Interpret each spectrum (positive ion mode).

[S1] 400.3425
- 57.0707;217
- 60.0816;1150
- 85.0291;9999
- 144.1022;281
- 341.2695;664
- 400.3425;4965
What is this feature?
Ion formula C23H46NO4+; adduct and structure open. Class: Fatty Acyls. Estimated probability 1.00. RT 5.5 min.
Peak formulas, by exact mass: m/z 400.3425 C23H46NO4+ precursor; m/z 341.2695 C20H37O4+ (C3H9N lost); m/z 85.0291 C4H5O2+; m/z 60.0816 C3H10N+

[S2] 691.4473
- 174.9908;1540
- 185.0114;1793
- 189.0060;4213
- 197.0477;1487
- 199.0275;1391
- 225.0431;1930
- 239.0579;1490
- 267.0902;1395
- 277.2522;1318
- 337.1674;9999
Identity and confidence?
Unassigned. RT 6.6 min.

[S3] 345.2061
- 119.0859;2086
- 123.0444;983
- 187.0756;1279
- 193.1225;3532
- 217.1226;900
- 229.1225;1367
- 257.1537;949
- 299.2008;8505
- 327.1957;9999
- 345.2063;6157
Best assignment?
Neutral formula C21H28O4 ([M+H]+); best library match 11-Nor-9-carboxy-.DELTA.9-THC, SMILES CCCCCc1cc(O)c2c(c1)OC(C)(C)C1CCC(C(=O)O)=CC21. Compound class: Organoheterocyclic compounds > Benzopyrans. RT 5.4 min.
Peak formulas, by exact mass: m/z 345.2063 C21H29O4+ precursor; m/z 327.1957 C21H27O3+ (H2O lost); m/z 299.2008 C20H27O2+ (CH2O2 lost); m/z 257.1537 C17H21O2+ (C4H8O2 lost); m/z 229.1225 C15H17O2+; m/z 217.1226 C14H17O2+; m/z 193.1225 C12H17O2+; m/z 187.0756 C12H11O2+; m/z 123.0444 C7H7O2+; m/z 119.0859 C9H11+

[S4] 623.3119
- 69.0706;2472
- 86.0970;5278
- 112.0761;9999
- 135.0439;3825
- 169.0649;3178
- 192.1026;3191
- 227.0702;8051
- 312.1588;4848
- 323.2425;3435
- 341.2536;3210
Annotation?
Ion formula C38H43N2O6+; adduct and structure open. Class: Benzodioxoles. Estimated probability 0.99. RT 5.9 min.
Peak formulas, by exact mass: m/z 312.1588 C16H24O6+•; m/z 227.0702 C14H11O3+; m/z 192.1026 C11H14NO2+; m/z 169.0649 C12H9O+; m/z 135.0439 C8H7O2+; m/z 112.0761 C6H10NO+; m/z 86.0970 C5H12N+; m/z 69.0706 C5H9+
Candidates for C19H21NO3 [2M+H]+, with the chance of each: Piperettine, O=C(C=CC=CC=Cc1ccc2c(c1)OCO2)N1CCCCC1: 0.30; something else: 0.70

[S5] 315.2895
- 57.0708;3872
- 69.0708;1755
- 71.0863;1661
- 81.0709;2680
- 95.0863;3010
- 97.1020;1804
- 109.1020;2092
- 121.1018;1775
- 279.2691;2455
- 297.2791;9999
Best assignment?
C19H39O3+; most likely C19H38O3 as [M+H]+. No structure assigned. Class: Fatty Acyls. Estimated probability 0.94. RT 6.3 min.
Peak formulas, by exact mass: m/z 297.2791 C19H37O2+ (H2O lost); m/z 279.2691 C19H35O+ (2 H2O lost); m/z 121.1018 C9H13+; m/z 109.1020 C8H13+; m/z 97.1020 C7H13+; m/z 95.0863 C7H11+; m/z 81.0709 C6H9+; m/z 71.0863 C5H11+; m/z 69.0708 C5H9+; m/z 57.0708 C4H9+
Candidates for C19H38O3 [M+H]+, with the chance of each: 1,2-dihydroxynonadecan-4-one, CCCCCCCCCCCCCCCC(=O)CC(O)CO: 0.45; something else: 0.55

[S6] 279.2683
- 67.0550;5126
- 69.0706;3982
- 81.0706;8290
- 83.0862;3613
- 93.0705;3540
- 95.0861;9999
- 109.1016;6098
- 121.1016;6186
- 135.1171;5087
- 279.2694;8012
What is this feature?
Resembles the [M+H-H2O]+ spectrum of FA 18:1 (m/z 265.2526); the precursor differs by +CH2. 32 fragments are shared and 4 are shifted. That gives C19H35O+. Likely change: one more CH2 (methylated form or homolog). RT 5.8 min.
Peak formulas, by exact mass: m/z 279.2694 C19H35O+ precursor; m/z 135.1171 C10H15+; m/z 121.1016 C9H13+; m/z 109.1016 C8H13+; m/z 95.0861 C7H11+; m/z 93.0705 C7H9+; m/z 83.0862 C6H11+; m/z 81.0706 C6H9+; m/z 69.0706 C5H9+; m/z 67.0550 C5H7+

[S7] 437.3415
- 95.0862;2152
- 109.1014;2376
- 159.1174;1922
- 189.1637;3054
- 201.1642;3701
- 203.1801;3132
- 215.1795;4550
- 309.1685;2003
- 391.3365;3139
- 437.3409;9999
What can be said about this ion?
Ion formula C30H45O2+; adduct and structure open. Class: Prenol lipids. Estimated probability 1.00. RT 5.4 min.
Peak formulas, by exact mass: m/z 437.3409 C30H45O2+ precursor; m/z 391.3365 C29H43+ (CH2O2 lost); m/z 215.1795 C16H23+; m/z 203.1801 C15H23+; m/z 201.1642 C15H21+; m/z 189.1637 C14H21+; m/z 159.1174 C12H15+; m/z 109.1014 C8H13+; m/z 95.0862 C7H11+

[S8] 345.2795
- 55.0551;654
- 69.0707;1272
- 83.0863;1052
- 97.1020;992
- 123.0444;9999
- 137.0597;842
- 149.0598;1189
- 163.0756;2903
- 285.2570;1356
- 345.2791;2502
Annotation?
Ion formula C23H37O2+; adduct and structure open. Estimated probability 1.00. RT 6.6 min.
Peak formulas, by exact mass: m/z 345.2791 C23H37O2+ precursor; m/z 163.0756 C10H11O2+; m/z 149.0598 C9H9O2+; m/z 137.0597 C8H9O2+; m/z 123.0444 C7H7O2+; m/z 97.1020 C7H13+; m/z 83.0863 C6H11+; m/z 69.0707 C5H9+; m/z 55.0551 C4H7+

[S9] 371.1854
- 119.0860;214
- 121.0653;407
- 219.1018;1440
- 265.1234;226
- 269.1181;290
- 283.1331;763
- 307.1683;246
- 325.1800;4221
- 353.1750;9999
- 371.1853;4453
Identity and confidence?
C22H27O5+; most likely C22H26O5 as [M+H]+. No structure assigned. Estimated probability 0.78. RT 5.5 min.
Peak formulas, by exact mass: m/z 371.1853 C22H27O5+ precursor; m/z 353.1750 C22H25O4+ (H2O lost); m/z 325.1800 C21H25O3+ (CH2O2 lost); m/z 283.1331 C18H19O3+ (C4H8O2 lost); m/z 219.1018 C13H15O3+; m/z 121.0653 C8H9O+

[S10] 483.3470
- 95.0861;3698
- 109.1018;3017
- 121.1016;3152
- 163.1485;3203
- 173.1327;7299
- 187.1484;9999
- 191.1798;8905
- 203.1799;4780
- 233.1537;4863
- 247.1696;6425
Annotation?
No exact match. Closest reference: 3-O-acetyl-11-hydroxy-beta-boswellic acid, CC(=O)OC1CCC2(C)C(CCC3(C)C2C(O)C=C2C4C(C)C(C)CCC4(C)CCC23C)C1(C)C(=O)O ([M+H-H2O]+ 497.3625), shifted by -14.0157 (-CH2). 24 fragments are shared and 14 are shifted. That gives C31H47O4+. The formula is firmer than the structure. RT 5.7 min.
Peak formulas, by exact mass: m/z 233.1537 C15H21O2+; m/z 203.1799 C15H23+; m/z 191.1798 C14H23+; m/z 187.1484 C14H19+; m/z 173.1327 C13H17+; m/z 163.1485 C12H19+; m/z 121.1016 C9H13+; m/z 109.1018 C8H13+; m/z 95.0861 C7H11+

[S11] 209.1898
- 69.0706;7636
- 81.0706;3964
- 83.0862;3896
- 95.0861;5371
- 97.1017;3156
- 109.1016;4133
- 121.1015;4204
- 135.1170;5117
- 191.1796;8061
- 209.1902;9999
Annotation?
Ion formula C14H25O+; adduct and structure open. Class: Fatty Acyls. Estimated probability 1.00. RT 5.8 min.
Peak formulas, by exact mass: m/z 209.1902 C14H25O+ precursor; m/z 191.1796 C14H23+ (H2O lost); m/z 135.1170 C10H15+ (C4H10O lost); m/z 121.1015 C9H13+ (C5H12O lost); m/z 109.1016 C8H13+; m/z 97.1017 C7H13+; m/z 95.0861 C7H11+; m/z 83.0862 C6H11+; m/z 81.0706 C6H9+; m/z 69.0706 C5H9+

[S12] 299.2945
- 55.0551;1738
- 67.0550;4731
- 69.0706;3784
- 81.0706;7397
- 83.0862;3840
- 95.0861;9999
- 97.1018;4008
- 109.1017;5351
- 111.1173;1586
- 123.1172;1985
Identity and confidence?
C19H39O2+; most likely C19H38O2 as [M+H]+. No structure assigned. Estimated probability 0.86. RT 6.2 min.
Peak formulas, by exact mass: m/z 123.1172 C9H15+; m/z 111.1173 C8H15+; m/z 109.1017 C8H13+; m/z 97.1018 C7H13+; m/z 95.0861 C7H11+; m/z 83.0862 C6H11+; m/z 81.0706 C6H9+; m/z 69.0706 C5H9+; m/z 67.0550 C5H7+; m/z 55.0551 C4H7+
Candidates for C19H38O2 [M+H]+, with the chance of each: nonadec-10-ene-1,2-diol, CCCCCCCCC=CCCCCCCCC(O)CO: 0.07; 10-hydroxynonadecan-2-one, CCCCCCCCCC(O)CCCCCCCC(C)=O: 0.05; something else: 0.88

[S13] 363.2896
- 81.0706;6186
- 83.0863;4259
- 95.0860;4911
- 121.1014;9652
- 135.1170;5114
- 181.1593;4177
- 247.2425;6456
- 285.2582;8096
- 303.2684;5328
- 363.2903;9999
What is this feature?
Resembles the [M+H]+ spectrum of FA 20:4 (m/z 305.2475); the precursor differs by +C3H6O. (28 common, 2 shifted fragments) Ion C23H39O3+, neutral C23H38O3. The link is tentative. RT 6.6 min.
Peak formulas, by exact mass: m/z 363.2903 C23H39O3+ precursor; m/z 303.2684 C21H35O+ (C2H4O2 lost); m/z 181.1593 C12H21O+; m/z 135.1170 C10H15+; m/z 121.1014 C9H13+; m/z 95.0860 C7H11+; m/z 83.0863 C6H11+; m/z 81.0706 C6H9+

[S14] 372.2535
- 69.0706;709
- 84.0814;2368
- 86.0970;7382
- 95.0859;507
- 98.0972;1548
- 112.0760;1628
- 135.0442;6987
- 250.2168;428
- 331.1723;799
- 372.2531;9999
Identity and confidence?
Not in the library, but it fragments like Piperolein B (O=C(CCCCCCC=Cc1ccc2c(c1)OCO2)N1CCCCC1) offset by +28.0313 = +C2H4. (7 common, 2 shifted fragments) Formula C23H33NO3, [M+H]+. Treat the relationship as a lead only. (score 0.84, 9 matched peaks). RT 6.1 min.
Peak formulas, by exact mass: m/z 372.2531 C23H34NO3+ precursor; m/z 250.2168 C16H28NO+; m/z 135.0442 C8H7O2+; m/z 112.0760 C6H10NO+; m/z 98.0972 C6H12N+; m/z 95.0859 C7H11+; m/z 86.0970 C5H12N+; m/z 84.0814 C5H10N+; m/z 69.0706 C5H9+

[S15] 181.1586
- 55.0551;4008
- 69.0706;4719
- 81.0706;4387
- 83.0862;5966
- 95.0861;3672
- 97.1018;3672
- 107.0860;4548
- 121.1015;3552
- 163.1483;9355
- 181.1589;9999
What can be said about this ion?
Ion formula C12H21O+; adduct and structure open. Estimated probability 1.00. RT 5.8 min.
Peak formulas, by exact mass: m/z 181.1589 C12H21O+ precursor; m/z 163.1483 C12H19+ (H2O lost); m/z 121.1015 C9H13+ (C3H8O lost); m/z 107.0860 C8H11+ (C4H10O lost); m/z 97.1018 C7H13+ (C5H8O lost); m/z 95.0861 C7H11+ (C5H10O lost); m/z 83.0862 C6H11+ (C6H10O lost); m/z 81.0706 C6H9+; m/z 69.0706 C5H9+; m/z 55.0551 C4H7+

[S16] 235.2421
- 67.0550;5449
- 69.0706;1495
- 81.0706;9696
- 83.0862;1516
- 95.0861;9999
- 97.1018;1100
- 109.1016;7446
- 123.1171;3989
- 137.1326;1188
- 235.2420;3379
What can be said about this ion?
Ion formula C17H31+; adduct and structure open. Estimated probability 1.00. RT 6.0 min.
Peak formulas, by exact mass: m/z 235.2420 C17H31+ precursor; m/z 137.1326 C10H17+ (C7H14 lost); m/z 123.1171 C9H15+; m/z 109.1016 C8H13+; m/z 97.1018 C7H13+; m/z 95.0861 C7H11+; m/z 83.0862 C6H11+; m/z 81.0706 C6H9+; m/z 69.0706 C5H9+; m/z 67.0550 C5H7+
Candidates, with the chance of each: heptadeca-8,10-dien-7-ol, CCCCCCC=CC=CC(O)CCCCCC as [M+H-H2O]+: 0.14; heptadeca-9,11-dien-8-ol, CCCCCC=CC=CC(O)CCCCCCC as [M+H-H2O]+: 0.14; heptadeca-7,9-dien-6-ol, CCCCCCCC=CC=CC(O)CCCCC as [M+H-H2O]+: 0.13; 3Z,6Z,9Z-Heptadecatriene, CCC=CCC=CCC=CCCCCCCC as [M+H]+: 0.08; something else: 0.51

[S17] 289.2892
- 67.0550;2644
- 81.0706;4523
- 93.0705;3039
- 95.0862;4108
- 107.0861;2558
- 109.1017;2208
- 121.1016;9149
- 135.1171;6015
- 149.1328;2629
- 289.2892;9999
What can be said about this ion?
Ion formula C21H37+; adduct and structure open. Estimated probability 1.00. RT 6.3 min.
Peak formulas, by exact mass: m/z 289.2892 C21H37+ precursor; m/z 149.1328 C11H17+; m/z 135.1171 C10H15+; m/z 121.1016 C9H13+; m/z 109.1017 C8H13+; m/z 107.0861 C8H11+; m/z 95.0862 C7H11+; m/z 93.0705 C7H9+; m/z 81.0706 C6H9+; m/z 67.0550 C5H7+

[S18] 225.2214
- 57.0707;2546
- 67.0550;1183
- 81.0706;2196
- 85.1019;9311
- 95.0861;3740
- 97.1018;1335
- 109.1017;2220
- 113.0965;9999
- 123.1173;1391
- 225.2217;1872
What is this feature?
Ion formula C15H29O+; adduct and structure open. Estimated probability 0.99. RT 5.4 min.
Peak formulas, by exact mass: m/z 225.2217 C15H29O+ precursor; m/z 123.1173 C9H15+; m/z 113.0965 C7H13O+; m/z 109.1017 C8H13+; m/z 97.1018 C7H13+; m/z 95.0861 C7H11+; m/z 85.1019 C6H13+; m/z 81.0706 C6H9+; m/z 67.0550 C5H7+; m/z 57.0707 C4H9+

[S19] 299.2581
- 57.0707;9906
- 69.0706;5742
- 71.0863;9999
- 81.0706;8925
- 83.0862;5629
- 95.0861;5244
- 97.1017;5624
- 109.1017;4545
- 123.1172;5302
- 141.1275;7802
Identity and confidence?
Ion formula C18H35O3+; adduct and structure open. Class: Fatty Acyls. Estimated probability 1.00. RT 5.9 min.
Peak formulas, by exact mass: m/z 141.1275 C9H17O+; m/z 123.1172 C9H15+; m/z 109.1017 C8H13+; m/z 97.1017 C7H13+; m/z 95.0861 C7H11+; m/z 83.0862 C6H11+; m/z 81.0706 C6H9+; m/z 71.0863 C5H11+; m/z 69.0706 C5H9+; m/z 57.0707 C4H9+

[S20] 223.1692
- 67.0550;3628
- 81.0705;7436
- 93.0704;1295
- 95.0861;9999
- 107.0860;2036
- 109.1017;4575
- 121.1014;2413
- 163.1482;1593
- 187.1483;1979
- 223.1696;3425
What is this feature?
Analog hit: FA 18:3 | [M+H]+ | delta -56.0626 | -C4H8. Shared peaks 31, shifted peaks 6. Likely C14H22O2, observed as [M+H]+. Suggests C4H8 fewer (shorter chain). The formula is firmer than the structure. RT 6.2 min.
Peak formulas, by exact mass: m/z 223.1696 C14H23O2+ precursor; m/z 187.1483 C14H19+ (2 H2O lost); m/z 163.1482 C12H19+ (C2H4O2 lost); m/z 121.1014 C9H13+; m/z 109.1017 C8H13+; m/z 107.0860 C8H11+; m/z 95.0861 C7H11+; m/z 93.0704 C7H9+; m/z 81.0705 C6H9+; m/z 67.0550 C5H7+

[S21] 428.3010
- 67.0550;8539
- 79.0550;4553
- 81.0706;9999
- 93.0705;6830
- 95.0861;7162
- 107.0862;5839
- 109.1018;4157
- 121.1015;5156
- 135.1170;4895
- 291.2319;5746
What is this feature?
C23H42NO6+; most likely C23H38O6 as [M+NH4]+. No structure assigned. Class: Fatty Acyls. Estimated probability 0.98. RT 6.2 min.
Peak formulas, by exact mass: m/z 291.2319 C19H31O2+; m/z 135.1170 C10H15+; m/z 121.1015 C9H13+; m/z 109.1018 C8H13+; m/z 107.0862 C8H11+; m/z 95.0861 C7H11+; m/z 93.0705 C7H9+; m/z 81.0706 C6H9+; m/z 79.0550 C6H7+; m/z 67.0550 C5H7+

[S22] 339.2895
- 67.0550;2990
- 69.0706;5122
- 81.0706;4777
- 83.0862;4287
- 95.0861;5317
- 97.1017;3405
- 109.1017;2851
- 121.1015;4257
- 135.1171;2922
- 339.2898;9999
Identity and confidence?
C21H39O3+; most likely C21H40O4 as [M+H-H2O]+. No structure assigned. Class: Glycerolipids. Estimated probability 0.96. RT 6.5 min.
Peak formulas, by exact mass: m/z 339.2898 C21H39O3+ precursor; m/z 135.1171 C10H15+; m/z 121.1015 C9H13+; m/z 109.1017 C8H13+; m/z 97.1017 C7H13+; m/z 95.0861 C7H11+; m/z 83.0862 C6H11+; m/z 81.0706 C6H9+; m/z 69.0706 C5H9+; m/z 67.0550 C5H7+

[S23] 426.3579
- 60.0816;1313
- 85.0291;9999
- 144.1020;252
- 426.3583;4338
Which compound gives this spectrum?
Ion formula C25H48NO4+; adduct and structure open. Class: Fatty Acyls. Estimated probability 1.00. RT 5.6 min.
Peak formulas, by exact mass: m/z 426.3583 C25H48NO4+ precursor; m/z 85.0291 C4H5O2+; m/z 60.0816 C3H10N+

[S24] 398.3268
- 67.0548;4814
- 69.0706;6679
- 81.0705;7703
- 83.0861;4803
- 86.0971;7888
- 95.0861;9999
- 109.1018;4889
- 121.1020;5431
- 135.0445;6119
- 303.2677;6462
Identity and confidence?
Ion formula C23H44NO4+; adduct and structure open. Estimated probability 1.00. RT 6.5 min.
Peak formulas, by exact mass: m/z 135.0445 C8H7O2+; m/z 121.1020 C9H13+; m/z 109.1018 C8H13+; m/z 95.0861 C7H11+; m/z 83.0861 C6H11+; m/z 81.0705 C6H9+; m/z 69.0706 C5H9+; m/z 67.0548 C5H7+

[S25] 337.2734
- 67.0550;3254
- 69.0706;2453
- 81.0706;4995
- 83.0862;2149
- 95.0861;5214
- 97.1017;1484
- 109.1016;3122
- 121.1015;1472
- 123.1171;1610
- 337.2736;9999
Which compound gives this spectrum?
Ion formula C21H37O3+; adduct and structure open. Estimated probability 1.00. RT 6.1 min.
Peak formulas, by exact mass: m/z 337.2736 C21H37O3+ precursor; m/z 123.1171 C9H15+; m/z 121.1015 C9H13+; m/z 109.1016 C8H13+; m/z 97.1017 C7H13+; m/z 95.0861 C7H11+; m/z 83.0862 C6H11+; m/z 81.0706 C6H9+; m/z 69.0706 C5H9+; m/z 67.0550 C5H7+

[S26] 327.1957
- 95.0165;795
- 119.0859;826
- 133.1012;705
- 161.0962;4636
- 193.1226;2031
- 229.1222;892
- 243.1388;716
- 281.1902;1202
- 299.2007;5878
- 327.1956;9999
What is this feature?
Ion formula C21H27O3+; adduct and structure open. Estimated probability 1.00. RT 5.4 min.
Peak formulas, by exact mass: m/z 327.1956 C21H27O3+ precursor; m/z 299.2007 C20H27O2+ (CO lost); m/z 281.1902 C20H25O+ (CH2O2 lost); m/z 243.1388 C16H19O2+ (C5H8O lost); m/z 229.1222 C15H17O2+ (C6H10O lost); m/z 193.1226 C12H17O2+; m/z 161.0962 C11H13O+; m/z 133.1012 C10H13+; m/z 119.0859 C9H11+

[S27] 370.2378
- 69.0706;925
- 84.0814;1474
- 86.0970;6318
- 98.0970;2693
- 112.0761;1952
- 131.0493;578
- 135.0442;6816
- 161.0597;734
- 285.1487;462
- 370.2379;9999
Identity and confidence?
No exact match. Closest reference: Piperolein B, O=C(CCCCCCC=Cc1ccc2c(c1)OCO2)N1CCCCC1 ([M+H]+ 344.2220), shifted by +26.0157 (+C2H2). (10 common, 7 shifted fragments) That gives C23H31NO3 ([M+H]+). Likely change: C2H2 more (two carbons and a double bond). The link is tentative. RT 5.9 min.
Peak formulas, by exact mass: m/z 370.2379 C23H32NO3+ precursor; m/z 285.1487 C18H21O3+ (C5H11N lost); m/z 161.0597 C10H9O2+; m/z 135.0442 C8H7O2+; m/z 131.0493 C9H7O+; m/z 112.0761 C6H10NO+; m/z 98.0970 C6H12N+; m/z 86.0970 C5H12N+; m/z 84.0814 C5H10N+; m/z 69.0706 C5H9+

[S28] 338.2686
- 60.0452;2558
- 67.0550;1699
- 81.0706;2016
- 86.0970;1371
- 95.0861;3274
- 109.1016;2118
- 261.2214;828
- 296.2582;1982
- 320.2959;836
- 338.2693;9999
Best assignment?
Ion formula C20H36NO3+; adduct and structure open. Estimated probability 0.99. RT 5.7 min.
Peak formulas, by exact mass: m/z 338.2693 C20H36NO3+ precursor; m/z 296.2582 C18H34NO2+ (C2H2O lost); m/z 261.2214 C18H29O+ (C2H7NO2 lost); m/z 109.1016 C8H13+; m/z 95.0861 C7H11+; m/z 86.0970 C5H12N+; m/z 81.0706 C6H9+; m/z 67.0550 C5H7+; m/z 60.0452 C2H6NO+

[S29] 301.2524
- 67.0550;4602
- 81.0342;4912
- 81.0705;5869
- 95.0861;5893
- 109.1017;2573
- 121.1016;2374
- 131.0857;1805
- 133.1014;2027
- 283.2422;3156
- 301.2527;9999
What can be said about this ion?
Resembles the [M+H-H2O]+ spectrum of FA 20:3 (m/z 289.2526); the precursor differs by +C. 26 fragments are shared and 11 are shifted. Ion formula C21H33O+. The formula is firmer than the structure. RT 5.8 min.
Peak formulas, by exact mass: m/z 301.2527 C21H33O+ precursor; m/z 283.2422 C21H31+ (H2O lost); m/z 133.1014 C10H13+; m/z 131.0857 C10H11+; m/z 121.1016 C9H13+; m/z 109.1017 C8H13+; m/z 95.0861 C7H11+; m/z 81.0705 C6H9+; m/z 67.0550 C5H7+

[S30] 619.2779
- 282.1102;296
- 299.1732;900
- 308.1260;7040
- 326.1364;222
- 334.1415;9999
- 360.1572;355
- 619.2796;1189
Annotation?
C36H40N2NaO6+; most likely C36H40N2O6 as [M+Na]+. No structure assigned. Class: Benzodioxoles. Another ion of the same compound would help confirm this. Estimated probability 0.91. RT 5.6 min.
Peak formulas, by exact mass: m/z 619.2796 C36H40N2NaO6+ precursor; m/z 334.1415 C19H21NNaO3+; m/z 308.1260 C17H19NNaO3+; m/z 299.1732 C16H24N2NaO2+

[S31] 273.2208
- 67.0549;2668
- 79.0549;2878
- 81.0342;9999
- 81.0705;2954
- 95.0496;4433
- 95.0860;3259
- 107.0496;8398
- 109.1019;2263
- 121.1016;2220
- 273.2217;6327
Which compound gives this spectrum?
Ion formula C19H29O+; adduct and structure open. Estimated probability 1.00. RT 5.9 min.
Peak formulas, by exact mass: m/z 273.2217 C19H29O+ precursor; m/z 121.1016 C9H13+; m/z 109.1019 C8H13+; m/z 107.0496 C7H7O+; m/z 95.0860 C7H11+; m/z 95.0496 C6H7O+; m/z 81.0705 C6H9+; m/z 81.0342 C5H5O+; m/z 79.0549 C6H7+; m/z 67.0549 C5H7+

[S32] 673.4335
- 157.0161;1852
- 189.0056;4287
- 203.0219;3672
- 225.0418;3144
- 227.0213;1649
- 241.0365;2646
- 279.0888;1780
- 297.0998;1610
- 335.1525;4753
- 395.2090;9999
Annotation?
Not annotated. RT 6.2 min.

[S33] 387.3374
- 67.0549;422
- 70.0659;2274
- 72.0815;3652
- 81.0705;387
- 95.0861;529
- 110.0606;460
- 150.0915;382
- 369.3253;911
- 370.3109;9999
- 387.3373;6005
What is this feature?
Ion formula C25H43N2O+; adduct and structure open. Estimated probability 0.98. RT 5.4 min.
Peak formulas, by exact mass: m/z 387.3373 C25H43N2O+ precursor; m/z 370.3109 C25H40NO+ (NH3 lost); m/z 110.0606 C6H8NO+; m/z 95.0861 C7H11+; m/z 72.0815 C4H10N+; m/z 70.0659 C4H8N+; m/z 67.0549 C5H7+

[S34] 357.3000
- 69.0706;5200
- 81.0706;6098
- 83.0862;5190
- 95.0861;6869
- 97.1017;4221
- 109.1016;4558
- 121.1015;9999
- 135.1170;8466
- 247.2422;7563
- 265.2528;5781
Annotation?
Lipid MG 18:1 (C21H40O4, [M+H]+); chains and positions are not fixed. Estimated probability 0.97. RT 6.4 min.
Peak formulas, by exact mass: m/z 265.2528 C18H33O+ (C3H8O3 lost); m/z 247.2422 C18H31+; m/z 135.1170 C10H15+; m/z 121.1015 C9H13+; m/z 109.1016 C8H13+; m/z 97.1017 C7H13+; m/z 95.0861 C7H11+; m/z 83.0862 C6H11+; m/z 81.0706 C6H9+; m/z 69.0706 C5H9+

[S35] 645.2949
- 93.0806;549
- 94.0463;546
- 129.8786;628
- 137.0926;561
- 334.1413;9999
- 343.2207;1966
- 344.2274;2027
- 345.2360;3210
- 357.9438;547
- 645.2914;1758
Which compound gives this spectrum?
Ion formula C38H42N2NaO6+; adduct and structure open. Another ion of the same compound would help confirm this. Estimated probability 0.97. RT 5.9 min.
Peak formulas, by exact mass: m/z 645.2914 C38H42N2NaO6+ precursor; m/z 334.1413 C19H21NNaO3+; m/z 137.0926 C4H13N2O3+

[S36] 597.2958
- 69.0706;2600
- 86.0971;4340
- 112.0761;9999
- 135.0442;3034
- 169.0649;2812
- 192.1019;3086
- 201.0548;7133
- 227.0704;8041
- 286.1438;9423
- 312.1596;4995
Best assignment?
C36H41N2O6+; most likely C36H40N2O6 as [M+H]+. No structure assigned. Class: Benzodioxoles. Estimated probability 0.94. RT 5.6 min.
Peak formulas, by exact mass: m/z 312.1596 C19H22NO3+; m/z 286.1438 C17H20NO3+; m/z 227.0704 C14H11O3+; m/z 201.0548 C12H9O3+; m/z 192.1019 C11H14NO2+; m/z 169.0649 C12H9O+; m/z 135.0442 C8H7O2+; m/z 112.0761 C6H10NO+; m/z 86.0971 C5H12N+; m/z 69.0706 C5H9+
Candidates for C36H40N2O6 [M+H]+, with the chance of each: O=C(C1C=CC(C=Cc2ccc3c(c2)OCO3)C(C=Cc2ccc3c(c2)OCO3)C1C(=O)N1CCCCC1)N1CCCCC1: 0.07; Pipercyclobutanamide B, O=C(C=CC1C(C=CC=Cc2ccc3c(c2)OCO3)C(C(=O)N2CCCCC2)C1c1ccc2c(c1)OCO2)N1CCCCC1: 0.05; O=C(C=CC1C(C=Cc2ccc3c(c2)OCO3)C(C=Cc2ccc3c(c2)OCO3)C1C(=O)N1CCCCC1)N1CCCCC1: 0.04; O=C(C=CC1C(C=Cc2ccc3c(c2)OCO3)C(C=CC(=O)N2CCCCC2)C1c1ccc2c(c1)OCO2)N1CCCCC1 (in silico): 0.04; something else: 0.80

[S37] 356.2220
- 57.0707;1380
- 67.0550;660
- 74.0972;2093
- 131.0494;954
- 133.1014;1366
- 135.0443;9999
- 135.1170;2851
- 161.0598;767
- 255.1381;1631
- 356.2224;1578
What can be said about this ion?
Ion formula C22H30NO3+; adduct and structure open. Class: Benzodioxoles. Estimated probability 1.00. RT 5.6 min.
Peak formulas, by exact mass: m/z 356.2224 C22H30NO3+ precursor; m/z 255.1381 C17H19O2+; m/z 161.0598 C10H9O2+; m/z 135.1170 C10H15+; m/z 135.0443 C8H7O2+; m/z 133.1014 C10H13+; m/z 131.0494 C9H7O+; m/z 74.0972 C4H12N+; m/z 67.0550 C5H7+; m/z 57.0707 C4H9+

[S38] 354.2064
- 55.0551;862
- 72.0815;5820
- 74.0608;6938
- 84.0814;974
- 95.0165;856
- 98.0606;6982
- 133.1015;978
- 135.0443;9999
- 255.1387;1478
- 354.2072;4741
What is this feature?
Ion formula C22H28NO3+; adduct and structure open. Class: Benzodioxoles. Estimated probability 1.00. RT 5.5 min.
Peak formulas, by exact mass: m/z 354.2072 C22H28NO3+ precursor; m/z 255.1387 C17H19O2+ (C5H9NO lost); m/z 135.0443 C8H7O2+; m/z 133.1015 C10H13+; m/z 98.0606 C5H8NO+; m/z 84.0814 C5H10N+; m/z 74.0608 C3H8NO+; m/z 72.0815 C4H10N+; m/z 55.0551 C4H7+

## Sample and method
Source: Homo sapiens
Instrument: Q Exactive
Run details: clinical group: rheumatoid arthritis; time: visit T3; treatment: anti-inflammatory diet; extract: methanol-water (1:1); method: C18 reverse phase, ESI positive, Q Exactive; material: feces
Project: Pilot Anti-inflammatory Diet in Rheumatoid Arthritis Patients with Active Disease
